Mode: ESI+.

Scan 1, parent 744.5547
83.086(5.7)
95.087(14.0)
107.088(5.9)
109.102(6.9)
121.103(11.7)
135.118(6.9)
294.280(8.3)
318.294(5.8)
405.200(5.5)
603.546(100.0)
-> The ion is C41H79NO8P+. Class: Glycerophospholipids. Confidence 0.97. Observed at 4.1 min.
Assigned peaks: 109.102 C8H13+; 294.280 C19H36NO+; 603.546 C36H76O4P+

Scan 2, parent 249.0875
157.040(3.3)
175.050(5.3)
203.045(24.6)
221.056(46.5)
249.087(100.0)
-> Likely formula C12H12N2O4 ([M+H]+, ion C12H13N2O4+). Confidence 0.97. Observed at 4.1 min.
Assigned peaks: 157.040 C9H5N2O+ (C3H8O3 lost); 175.050 C9H7N2O2+ (C3H6O2 lost); 203.045 C10H7N2O3+ (C2H6O lost); 221.056 C10H9N2O4+ (C2H4 lost); 249.087 C12H13N2O4+ (precursor)
Possible structures for C12H12N2O4 [M+H]+ (probability): Hydroxynalidixic acid, CCn1cc(C(=O)O)c(=O)c2ccc(CO)nc21 10%; CCn1cc(C(=O)O)c(=O)c2cc(O)c(C)nc21 4%; other 86%

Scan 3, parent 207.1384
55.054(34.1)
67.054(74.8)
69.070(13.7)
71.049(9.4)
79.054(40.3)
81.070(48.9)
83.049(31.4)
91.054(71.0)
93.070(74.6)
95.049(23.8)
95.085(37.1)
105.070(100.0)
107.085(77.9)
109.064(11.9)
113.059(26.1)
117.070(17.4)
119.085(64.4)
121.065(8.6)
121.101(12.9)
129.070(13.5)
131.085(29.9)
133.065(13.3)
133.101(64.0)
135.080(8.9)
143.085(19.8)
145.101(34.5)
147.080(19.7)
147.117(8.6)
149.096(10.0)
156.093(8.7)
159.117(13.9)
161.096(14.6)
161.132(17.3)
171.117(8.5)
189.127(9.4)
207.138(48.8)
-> The ion is C13H19O2+. Confidence 0.99. Observed at 4.3 min.
Assigned peaks: 55.054 C4H7+; 67.054 C5H7+; 69.070 C5H9+; 71.049 C4H7O+; 79.054 C6H7+; 81.070 C6H9+; 83.049 C5H7O+; 91.054 C7H7+; 93.070 C7H9+; 95.049 C6H7O+; 95.085 C7H11+; 105.070 C8H9+; 107.085 C8H11+; 109.064 C7H9O+ (C6H10O lost); 113.059 C6H9O2+ (C7H10 lost); 117.070 C9H9+ (C4H10O2 lost); 119.085 C9H11+ (C4H8O2 lost); 121.065 C8H9O+ (C5H10O lost); 121.101 C9H13+ (C4H6O2 lost); 129.070 C10H9+ (C3H10O2 lost); 131.085 C10H11+ (C3H8O2 lost); 133.065 C9H9O+ (C4H10O lost); 133.101 C10H13+ (C3H6O2 lost); 135.080 C9H11O+ (C4H8O lost); 143.085 C11H11+ (C2H8O2 lost); 145.101 C11H13+ (C2H6O2 lost); 147.080 C10H11O+ (C3H8O lost); 147.117 C11H15+ (C2H4O2 lost); 149.096 C10H13O+ (C3H6O lost); 159.117 C12H15+ (CH4O2 lost); 161.096 C11H13O+ (C2H6O lost); 161.132 C12H17+ (CH2O2 lost); 171.117 C13H15+ (2 H2O lost); 189.127 C13H17O+ (H2O lost); 207.138 C13H19O2+ (precursor)

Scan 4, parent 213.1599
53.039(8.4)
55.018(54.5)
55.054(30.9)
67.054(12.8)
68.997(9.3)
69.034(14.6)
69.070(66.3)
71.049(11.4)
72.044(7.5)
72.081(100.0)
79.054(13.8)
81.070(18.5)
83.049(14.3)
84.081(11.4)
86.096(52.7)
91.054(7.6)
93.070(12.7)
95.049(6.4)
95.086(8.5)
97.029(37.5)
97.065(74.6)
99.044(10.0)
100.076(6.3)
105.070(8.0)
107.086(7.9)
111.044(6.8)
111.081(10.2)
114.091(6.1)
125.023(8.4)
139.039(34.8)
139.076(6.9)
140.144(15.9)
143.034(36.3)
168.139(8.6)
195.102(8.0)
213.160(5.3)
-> Likely formula C11H20N2O2 ([M+H]+, ion C11H21N2O2+). Class: Carboxylic acids and derivatives. Confidence 0.98. Observed at 4.2 min.
Assigned peaks: 53.039 C4H5+; 55.018 C3H3O+; 55.054 C4H7+; 67.054 C5H7+; 68.997 C3HO2+; 69.034 C4H5O+; 69.070 C5H9+; 71.049 C4H7O+; 72.044 C3H6NO+; 72.081 C4H10N+; 79.054 C6H7+; 81.070 C6H9+; 83.049 C5H7O+; 84.081 C5H10N+; 86.096 C5H12N+; 91.054 C7H7+; 93.070 C7H9+; 95.049 C6H7O+; 95.086 C7H11+; 97.029 C5H5O2+; 97.065 C6H9O+; 99.044 C5H7O2+; 100.076 C5H10NO+; 105.070 C8H9+; 107.086 C8H11+; 111.044 C6H7O2+; 111.081 C7H11O+; 114.091 C6H12NO+ (C5H9NO lost); 139.076 C8H11O2+ (C3H10N2 lost); 140.144 C9H18N+ (C2H3NO2 lost); 168.139 C10H18NO+ (CH3NO lost); 213.160 C11H21N2O2+ (precursor)

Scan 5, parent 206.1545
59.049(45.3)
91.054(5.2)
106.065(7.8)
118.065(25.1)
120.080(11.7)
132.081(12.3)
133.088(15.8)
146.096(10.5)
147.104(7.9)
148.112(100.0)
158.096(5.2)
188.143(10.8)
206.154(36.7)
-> The ion is C13H20NO+. Confidence 1.00. Observed at 4.3 min.
Assigned peaks: 59.049 C3H7O+; 91.054 C7H7+; 106.065 C7H8N+; 118.065 C8H8N+ (C5H12O lost); 120.080 C8H10N+ (C5H10O lost); 132.081 C9H10N+ (C4H10O lost); 146.096 C10H12N+ (C3H8O lost); 148.112 C10H14N+ (C3H6O lost); 158.096 C11H12N+ (C2H8O lost); 188.143 C13H18N+ (H2O lost); 206.154 C13H20NO+ (precursor)

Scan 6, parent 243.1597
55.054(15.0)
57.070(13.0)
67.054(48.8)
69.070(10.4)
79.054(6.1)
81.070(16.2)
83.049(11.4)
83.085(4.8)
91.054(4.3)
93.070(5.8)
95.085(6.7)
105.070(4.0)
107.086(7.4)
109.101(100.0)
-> Likely formula C13H22O4 ([M+H]+, ion C13H23O4+). Confidence 0.95. Observed at 4.3 min.
Assigned peaks: 55.054 C4H7+; 57.070 C4H9+; 67.054 C5H7+; 69.070 C5H9+; 79.054 C6H7+; 81.070 C6H9+; 83.049 C5H7O+; 83.085 C6H11+; 91.054 C7H7+; 93.070 C7H9+; 95.085 C7H11+; 105.070 C8H9+; 107.086 C8H11+; 109.101 C8H13+

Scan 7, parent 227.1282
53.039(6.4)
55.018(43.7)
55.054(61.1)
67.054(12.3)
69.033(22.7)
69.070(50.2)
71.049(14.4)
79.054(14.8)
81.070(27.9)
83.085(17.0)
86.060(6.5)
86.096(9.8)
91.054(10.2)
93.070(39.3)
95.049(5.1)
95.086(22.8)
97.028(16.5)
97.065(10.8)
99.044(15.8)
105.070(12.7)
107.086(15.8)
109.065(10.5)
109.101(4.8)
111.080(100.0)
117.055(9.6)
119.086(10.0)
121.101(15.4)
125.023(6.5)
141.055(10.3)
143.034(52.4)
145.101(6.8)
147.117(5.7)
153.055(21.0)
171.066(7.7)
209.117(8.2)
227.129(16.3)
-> The ion is C12H19O4+. Confidence 1.00. Observed at 4.4 min.
Assigned peaks: 53.039 C4H5+; 55.018 C3H3O+; 55.054 C4H7+; 67.054 C5H7+; 69.033 C4H5O+; 69.070 C5H9+; 71.049 C4H7O+; 79.054 C6H7+; 81.070 C6H9+; 83.085 C6H11+; 91.054 C7H7+; 93.070 C7H9+; 95.049 C6H7O+; 95.086 C7H11+; 97.028 C5H5O2+; 97.065 C6H9O+; 99.044 C5H7O2+; 105.070 C8H9+; 107.086 C8H11+; 109.065 C7H9O+; 109.101 C8H13+; 111.080 C7H11O+; 117.055 C5H9O3+; 119.086 C9H11+; 121.101 C9H13+; 125.023 C6H5O3+; 141.055 C7H9O3+ (C5H10O lost); 143.034 C6H7O4+ (C6H12 lost); 145.101 C11H13+ (CH6O4 lost); 147.117 C11H15+ (CH4O4 lost); 153.055 C8H9O3+ (C4H10O lost); 171.066 C8H11O4+ (C4H8 lost); 209.117 C12H17O3+ (H2O lost); 227.129 C12H19O4+ (precursor)

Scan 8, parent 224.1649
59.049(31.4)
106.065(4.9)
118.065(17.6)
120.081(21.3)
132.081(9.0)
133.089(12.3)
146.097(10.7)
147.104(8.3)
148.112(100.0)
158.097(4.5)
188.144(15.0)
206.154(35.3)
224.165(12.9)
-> The ion is C13H22NO2+. Class: Benzene and substituted derivatives. Confidence 1.00. Observed at 4.2 min.
Assigned peaks: 59.049 C3H7O+; 106.065 C7H8N+; 118.065 C8H8N+; 120.081 C8H10N+; 146.097 C10H12N+ (C3H10O2 lost); 148.112 C10H14N+ (C3H8O2 lost); 158.097 C11H12N+ (C2H10O2 lost); 188.144 C13H18N+ (2 H2O lost); 206.154 C13H20NO+ (H2O lost); 224.165 C13H22NO2+ (precursor)

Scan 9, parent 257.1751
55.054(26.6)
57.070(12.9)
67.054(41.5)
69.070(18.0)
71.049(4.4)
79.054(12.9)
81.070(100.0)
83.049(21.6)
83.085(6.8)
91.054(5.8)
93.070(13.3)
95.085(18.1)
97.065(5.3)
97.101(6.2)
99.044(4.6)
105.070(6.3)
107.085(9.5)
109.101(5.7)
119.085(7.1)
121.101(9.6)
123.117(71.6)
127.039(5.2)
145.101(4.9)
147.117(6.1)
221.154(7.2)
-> Likely formula C14H24O4 ([M+H]+, ion C14H25O4+). Confidence 0.93. Observed at 4.4 min.
Assigned peaks: 55.054 C4H7+; 57.070 C4H9+; 67.054 C5H7+; 69.070 C5H9+; 71.049 C4H7O+; 79.054 C6H7+; 81.070 C6H9+; 83.049 C5H7O+; 83.085 C6H11+; 91.054 C7H7+; 93.070 C7H9+; 95.085 C7H11+; 97.065 C6H9O+; 97.101 C7H13+; 99.044 C5H7O2+; 105.070 C8H9+; 107.085 C8H11+; 109.101 C8H13+; 119.085 C9H11+; 121.101 C9H13+; 123.117 C9H15+; 127.039 C6H7O3+; 145.101 C11H13+; 147.117 C11H15+; 221.154 C14H21O2+ (2 H2O lost)

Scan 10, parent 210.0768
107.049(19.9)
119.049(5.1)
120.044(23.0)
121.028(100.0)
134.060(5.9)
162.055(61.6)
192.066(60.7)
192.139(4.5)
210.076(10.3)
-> Likely formula C10H11NO4 ([M+H]+, ion C10H12NO4+). Confidence 0.91. Observed at 4.4 min.
Assigned peaks: 107.049 C7H7O+; 119.049 C8H7O+ (C2H5NO3 lost); 120.044 C7H6NO+ (C3H6O3 lost); 121.028 C7H5O2+ (C3H7NO2 lost); 134.060 C8H8NO+ (C2H4O3 lost); 162.055 C9H8NO2+ (CH4O2 lost); 192.066 C10H10NO3+ (H2O lost); 210.076 C10H12NO4+ (precursor)
Possible structures for C10H11NO4 [M+H]+ (probability): Oc1ccccc1C1=NC(C(O)O)CO1 (in silico) 9%; 5-amino-1-(furan-2-yl)-6-hydroxyhex-1-ene-3,4-dione, NC(CO)C(=O)C(=O)C=Cc1ccco1 3%; other 88%

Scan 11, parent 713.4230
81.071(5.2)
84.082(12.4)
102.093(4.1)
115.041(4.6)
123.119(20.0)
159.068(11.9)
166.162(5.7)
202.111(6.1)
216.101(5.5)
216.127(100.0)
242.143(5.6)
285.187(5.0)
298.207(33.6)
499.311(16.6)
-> No confident match or formula. Observed at 4.4 min.

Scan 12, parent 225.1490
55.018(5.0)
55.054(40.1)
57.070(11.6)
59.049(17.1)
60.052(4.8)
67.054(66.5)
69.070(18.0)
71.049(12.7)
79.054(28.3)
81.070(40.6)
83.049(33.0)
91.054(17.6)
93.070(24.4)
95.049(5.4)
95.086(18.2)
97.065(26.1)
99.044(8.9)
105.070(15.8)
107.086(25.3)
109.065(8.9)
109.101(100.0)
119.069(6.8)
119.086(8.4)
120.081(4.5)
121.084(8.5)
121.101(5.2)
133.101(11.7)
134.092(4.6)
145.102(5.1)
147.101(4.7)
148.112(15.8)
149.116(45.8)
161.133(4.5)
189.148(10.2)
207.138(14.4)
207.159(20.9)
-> The ion is C13H21O3+. Confidence 1.00. Observed at 4.4 min.
Assigned peaks: 55.018 C3H3O+; 55.054 C4H7+; 57.070 C4H9+; 59.049 C3H7O+; 67.054 C5H7+; 69.070 C5H9+; 71.049 C4H7O+; 79.054 C6H7+; 81.070 C6H9+; 83.049 C5H7O+; 91.054 C7H7+; 93.070 C7H9+; 95.049 C6H7O+; 95.086 C7H11+; 97.065 C6H9O+; 99.044 C5H7O2+; 105.070 C8H9+; 107.086 C8H11+; 109.065 C7H9O+; 109.101 C8H13+; 119.086 C9H11+; 121.101 C9H13+; 133.101 C10H13+ (C3H8O3 lost); 145.102 C11H13+ (C2H8O3 lost); 147.101 C7H15O3+ (C6H6 lost); 161.133 C12H17+ (CH2O2 + H2O lost); 207.138 C13H19O2+ (H2O lost)

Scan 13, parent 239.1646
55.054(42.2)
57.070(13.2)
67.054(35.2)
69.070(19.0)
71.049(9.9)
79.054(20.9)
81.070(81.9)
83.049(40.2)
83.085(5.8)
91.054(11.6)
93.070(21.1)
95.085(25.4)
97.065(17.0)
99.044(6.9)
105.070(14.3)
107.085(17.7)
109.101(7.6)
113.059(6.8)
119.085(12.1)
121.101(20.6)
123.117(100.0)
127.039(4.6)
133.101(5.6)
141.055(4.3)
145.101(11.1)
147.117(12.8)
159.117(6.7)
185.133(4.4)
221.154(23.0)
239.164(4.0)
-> The ion is C14H23O3+. Confidence 1.00. Observed at 4.5 min.
Assigned peaks: 55.054 C4H7+; 57.070 C4H9+; 67.054 C5H7+; 69.070 C5H9+; 71.049 C4H7O+; 79.054 C6H7+; 81.070 C6H9+; 83.049 C5H7O+; 83.085 C6H11+; 91.054 C7H7+; 93.070 C7H9+; 95.085 C7H11+; 97.065 C6H9O+; 99.044 C5H7O2+; 105.070 C8H9+; 107.085 C8H11+; 109.101 C8H13+; 113.059 C6H9O2+; 119.085 C9H11+; 121.101 C9H13+; 123.117 C9H15+; 127.039 C6H7O3+; 133.101 C10H13+; 141.055 C7H9O3+ (C7H14 lost); 145.101 C11H13+ (C3H10O3 lost); 147.117 C11H15+ (C3H8O3 lost); 159.117 C12H15+ (C2H8O3 lost); 185.133 C14H17+ (3 H2O lost); 221.154 C14H21O2+ (H2O lost); 239.164 C14H23O3+ (precursor)

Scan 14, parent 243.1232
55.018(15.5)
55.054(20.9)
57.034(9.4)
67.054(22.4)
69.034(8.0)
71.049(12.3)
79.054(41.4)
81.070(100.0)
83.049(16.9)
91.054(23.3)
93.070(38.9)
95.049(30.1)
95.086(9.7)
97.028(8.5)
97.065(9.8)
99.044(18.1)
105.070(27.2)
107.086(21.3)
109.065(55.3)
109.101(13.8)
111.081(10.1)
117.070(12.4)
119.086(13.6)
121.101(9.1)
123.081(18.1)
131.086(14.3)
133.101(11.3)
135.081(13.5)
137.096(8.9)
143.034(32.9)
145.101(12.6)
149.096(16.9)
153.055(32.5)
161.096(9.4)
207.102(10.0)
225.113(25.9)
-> Likely formula C12H18O5 ([M+H]+, ion C12H19O5+). Confidence 0.81. Observed at 4.2 min.
Assigned peaks: 55.018 C3H3O+; 55.054 C4H7+; 57.034 C3H5O+; 67.054 C5H7+; 69.034 C4H5O+; 71.049 C4H7O+; 79.054 C6H7+; 81.070 C6H9+; 83.049 C5H7O+; 91.054 C7H7+; 93.070 C7H9+; 95.049 C6H7O+; 95.086 C7H11+; 97.028 C5H5O2+; 97.065 C6H9O+; 99.044 C5H7O2+; 105.070 C8H9+; 107.086 C8H11+; 109.065 C7H9O+; 109.101 C8H13+; 111.081 C7H11O+; 117.070 C9H9+; 119.086 C9H11+; 121.101 C9H13+; 123.081 C8H11O+; 131.086 C10H11+; 133.101 C10H13+; 135.081 C9H11O+; 137.096 C9H13O+; 143.034 C6H7O4+; 145.101 C11H13+ (CH6O5 lost); 149.096 C10H13O+ (C2H6O4 lost); 153.055 C8H9O3+ (C4H10O2 lost); 161.096 C11H13O+ (CH6O4 lost); 207.102 C12H15O3+ (2 H2O lost); 225.113 C12H17O4+ (H2O lost)

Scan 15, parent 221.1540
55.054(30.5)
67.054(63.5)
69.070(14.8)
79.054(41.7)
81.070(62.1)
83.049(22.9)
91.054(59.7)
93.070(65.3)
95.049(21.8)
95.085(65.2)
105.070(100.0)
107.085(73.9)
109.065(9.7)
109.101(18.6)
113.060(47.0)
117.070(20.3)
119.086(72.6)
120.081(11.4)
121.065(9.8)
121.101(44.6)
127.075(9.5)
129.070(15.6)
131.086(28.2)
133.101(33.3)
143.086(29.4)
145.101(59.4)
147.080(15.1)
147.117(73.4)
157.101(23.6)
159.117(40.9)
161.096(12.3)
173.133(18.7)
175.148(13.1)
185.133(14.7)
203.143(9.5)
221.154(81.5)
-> Formula only (level 4): ion C14H21O2+; adduct uncertain. Co-elutes with scan 13, which gives this ion as a fragment: possibly formed in the source. Observed at 4.4 min.
Assigned peaks: 55.054 C4H7+; 67.054 C5H7+; 69.070 C5H9+; 79.054 C6H7+; 81.070 C6H9+; 83.049 C5H7O+; 91.054 C7H7+; 93.070 C7H9+; 95.049 C6H7O+; 95.085 C7H11+; 105.070 C8H9+; 107.085 C8H11+; 109.065 C7H9O+; 109.101 C8H13+; 113.060 C6H9O2+; 117.070 C9H9+; 119.086 C9H11+; 121.065 C8H9O+; 121.101 C9H13+; 127.075 C7H11O2+ (C7H10 lost); 131.086 C10H11+ (C4H10O2 lost); 133.101 C10H13+ (C4H8O2 lost); 143.086 C11H11+ (C3H10O2 lost); 145.101 C11H13+ (C3H8O2 lost); 147.080 C10H11O+ (C4H10O lost); 147.117 C11H15+ (C3H6O2 lost); 157.101 C12H13+ (C2H8O2 lost); 159.117 C12H15+ (C2H6O2 lost); 161.096 C11H13O+ (C3H8O lost); 173.133 C13H17+ (CH4O2 lost); 175.148 C13H19+ (CH2O2 lost); 185.133 C14H17+ (2 H2O lost); 203.143 C14H19O+ (H2O lost); 221.154 C14H21O2+ (precursor)

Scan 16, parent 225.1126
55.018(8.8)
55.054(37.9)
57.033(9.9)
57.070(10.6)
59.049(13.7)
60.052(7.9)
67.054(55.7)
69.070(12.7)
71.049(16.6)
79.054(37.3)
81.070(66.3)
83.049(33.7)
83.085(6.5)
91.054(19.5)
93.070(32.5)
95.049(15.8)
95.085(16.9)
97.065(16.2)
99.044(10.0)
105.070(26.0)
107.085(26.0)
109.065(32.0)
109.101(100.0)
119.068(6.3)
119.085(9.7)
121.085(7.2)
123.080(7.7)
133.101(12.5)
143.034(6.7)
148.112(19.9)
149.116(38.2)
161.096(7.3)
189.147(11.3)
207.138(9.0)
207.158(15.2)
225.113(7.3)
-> The ion is C12H17O4+. Confidence 0.99. May be an in-source fragment of scan 14. Observed at 4.2 min.
Assigned peaks: 55.018 C3H3O+; 55.054 C4H7+; 57.033 C3H5O+; 57.070 C4H9+; 59.049 C3H7O+; 67.054 C5H7+; 69.070 C5H9+; 71.049 C4H7O+; 79.054 C6H7+; 81.070 C6H9+; 83.049 C5H7O+; 83.085 C6H11+; 91.054 C7H7+; 93.070 C7H9+; 95.049 C6H7O+; 95.085 C7H11+; 97.065 C6H9O+; 99.044 C5H7O2+; 105.070 C8H9+; 107.085 C8H11+; 109.065 C7H9O+; 109.101 C8H13+; 119.085 C9H11+; 123.080 C8H11O+; 133.101 C10H13+ (C2H4O4 lost); 143.034 C6H7O4+ (C6H10 lost); 161.096 C11H13O+ (CH2O2 + H2O lost); 225.113 C12H17O4+ (precursor)

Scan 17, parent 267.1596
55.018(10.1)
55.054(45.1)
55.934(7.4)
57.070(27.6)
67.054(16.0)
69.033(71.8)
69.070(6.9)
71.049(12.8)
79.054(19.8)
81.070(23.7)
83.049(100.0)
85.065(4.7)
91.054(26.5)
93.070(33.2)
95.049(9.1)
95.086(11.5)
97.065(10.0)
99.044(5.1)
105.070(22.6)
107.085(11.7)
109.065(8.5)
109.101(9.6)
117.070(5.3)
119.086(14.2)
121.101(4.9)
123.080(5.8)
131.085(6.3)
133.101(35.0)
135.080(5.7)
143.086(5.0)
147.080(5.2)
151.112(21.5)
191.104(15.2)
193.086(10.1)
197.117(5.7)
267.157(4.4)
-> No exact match. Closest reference: Jasmonic acid, CCC=CCC1C(=O)CCC1CC(=O)O ([M+H]+ 211.1329), shifted by +56.0262 (+C3H4O). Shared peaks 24, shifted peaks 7. That gives C15H22O4 ([M+H]+). The scaffold is a hypothesis. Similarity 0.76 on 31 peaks. Observed at 4.4 min.
Assigned peaks: 55.018 C3H3O+; 55.054 C4H7+; 57.070 C4H9+; 67.054 C5H7+; 69.033 C4H5O+; 69.070 C5H9+; 71.049 C4H7O+; 79.054 C6H7+; 81.070 C6H9+; 83.049 C5H7O+; 85.065 C5H9O+; 91.054 C7H7+; 93.070 C7H9+; 95.049 C6H7O+; 95.086 C7H11+; 97.065 C6H9O+; 99.044 C5H7O2+; 105.070 C8H9+; 107.085 C8H11+; 109.065 C7H9O+; 109.101 C8H13+; 117.070 C9H9+; 119.086 C9H11+; 121.101 C9H13+; 123.080 C8H11O+; 131.085 C10H11+; 133.101 C10H13+; 135.080 C9H11O+; 147.080 C10H11O+; 151.112 C10H15O+; 193.086 C11H13O3+ (C4H10O lost); 267.157 C15H23O4+ (precursor)

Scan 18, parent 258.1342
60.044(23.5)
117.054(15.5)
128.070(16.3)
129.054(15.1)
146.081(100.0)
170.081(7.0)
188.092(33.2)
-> The ion is C12H20NO5+. Class: Carboxylic acids and derivatives. Confidence 0.98. Observed at 4.4 min.
Assigned peaks: 60.044 C2H6NO+; 117.054 C5H9O3+; 128.070 C6H10NO2+; 129.054 C6H9O3+; 146.081 C6H12NO3+; 170.081 C8H12NO3+ (C4H8O2 lost); 188.092 C8H14NO4+ (C4H6O lost)

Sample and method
Organism: Streptomyces coelicolor
Mass spectrometer: Orbitrap ID-X
Preparation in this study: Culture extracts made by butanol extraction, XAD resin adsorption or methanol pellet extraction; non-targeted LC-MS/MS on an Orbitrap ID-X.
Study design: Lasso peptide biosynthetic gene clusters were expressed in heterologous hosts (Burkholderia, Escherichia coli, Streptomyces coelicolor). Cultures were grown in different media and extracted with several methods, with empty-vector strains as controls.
This injection: extract: ethyl acetate; method: Orbitrap ID-X LC-MS/MS
Dataset: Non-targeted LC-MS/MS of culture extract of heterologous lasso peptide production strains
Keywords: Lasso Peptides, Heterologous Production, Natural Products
